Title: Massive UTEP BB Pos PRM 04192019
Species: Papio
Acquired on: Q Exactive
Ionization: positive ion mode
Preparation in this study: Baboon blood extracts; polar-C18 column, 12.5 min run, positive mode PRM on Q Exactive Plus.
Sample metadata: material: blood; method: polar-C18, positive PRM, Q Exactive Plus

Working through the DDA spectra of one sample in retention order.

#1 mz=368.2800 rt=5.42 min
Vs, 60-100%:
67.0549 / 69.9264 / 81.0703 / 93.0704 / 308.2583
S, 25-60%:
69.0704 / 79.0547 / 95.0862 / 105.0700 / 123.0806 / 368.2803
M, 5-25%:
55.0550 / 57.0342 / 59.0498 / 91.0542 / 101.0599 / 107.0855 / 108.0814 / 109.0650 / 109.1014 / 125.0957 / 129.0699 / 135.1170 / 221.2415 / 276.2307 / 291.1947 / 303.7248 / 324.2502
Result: Ion formula C21H38NO4+; adduct and structure open. Estimated probability 0.99.
Peaks:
  368.2803 precursor
  308.2583 C19H34NO2+ loss of C2H4O2
  291.1947 C18H27O3+ loss of C3H11NO
  135.1170 C10H15+
  129.0699 C10H9+
  125.0957 C8H13O+
  123.0806 C8H11O+
  109.1014 C8H13+
  109.0650 C7H9O+
  108.0814 C7H10N+
  107.0855 C8H11+
  105.0700 C8H9+
  101.0599 C5H9O2+
  95.0862 C7H11+
  93.0704 C7H9+
  91.0542 C7H7+
  81.0703 C6H9+
  79.0547 C6H7+
  69.0704 C5H9+
  67.0549 C5H7+
  59.0498 C3H7O+
  57.0342 C3H5O+
  55.0550 C4H7+

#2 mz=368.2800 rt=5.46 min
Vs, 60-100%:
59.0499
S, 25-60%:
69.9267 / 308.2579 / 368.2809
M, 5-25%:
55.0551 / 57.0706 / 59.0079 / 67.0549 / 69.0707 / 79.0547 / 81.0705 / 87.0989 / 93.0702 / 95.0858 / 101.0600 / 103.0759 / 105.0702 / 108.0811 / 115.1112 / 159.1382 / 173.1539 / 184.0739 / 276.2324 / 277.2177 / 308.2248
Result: Ion formula C21H38NO4+; adduct and structure open. Estimated probability 0.99.
Peaks:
  368.2809 precursor
  308.2579 C19H34NO2+ loss of C2H4O2
  308.2248 C18H30NO3+ loss of C3H8O
  277.2177 C18H29O2+ loss of C3H9NO2
  276.2324 C18H30NO+ loss of C3H8O3
  173.1539 C10H21O2+
  159.1382 C9H19O2+
  115.1112 C7H15O+
  108.0811 C7H10N+
  105.0702 C8H9+
  103.0759 C5H11O2+
  101.0600 C5H9O2+
  95.0858 C7H11+
  93.0702 C7H9+
  81.0705 C6H9+
  79.0547 C6H7+
  69.0707 C5H9+
  67.0549 C5H7+
  59.0499 C3H7O+
  57.0706 C4H9+
  55.0551 C4H7+

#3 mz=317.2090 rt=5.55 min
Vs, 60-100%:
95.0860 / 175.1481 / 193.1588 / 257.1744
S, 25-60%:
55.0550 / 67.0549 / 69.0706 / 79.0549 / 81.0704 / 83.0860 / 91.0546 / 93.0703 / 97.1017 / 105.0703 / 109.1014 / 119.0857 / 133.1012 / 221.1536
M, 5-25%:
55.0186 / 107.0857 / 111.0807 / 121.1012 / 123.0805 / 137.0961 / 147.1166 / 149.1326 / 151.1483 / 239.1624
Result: Level 3: related to the [M+H]+ ion of Grindelic acid, CC1=CCC2C(C)(C)CCCC2(C)C12CCC(C)(CC(=O)O)O2, with -H4 (-4.0313 Da). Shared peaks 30, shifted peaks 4. Ion C20H29O3+, neutral C20H28O3. Treat the relationship as a lead only.
Peaks:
  175.1481 C13H19+
  149.1326 C11H17+
  147.1166 C11H15+
  137.0961 C9H13O+
  133.1012 C10H13+
  123.0805 C8H11O+
  121.1012 C9H13+
  119.0857 C9H11+
  111.0807 C7H11O+
  109.1014 C8H13+
  107.0857 C8H11+
  105.0703 C8H9+
  95.0860 C7H11+
  93.0703 C7H9+
  91.0546 C7H7+
  83.0860 C6H11+
  81.0704 C6H9+
  79.0549 C6H7+
  69.0706 C5H9+
  67.0549 C5H7+
  55.0550 C4H7+
  55.0186 C3H3O+
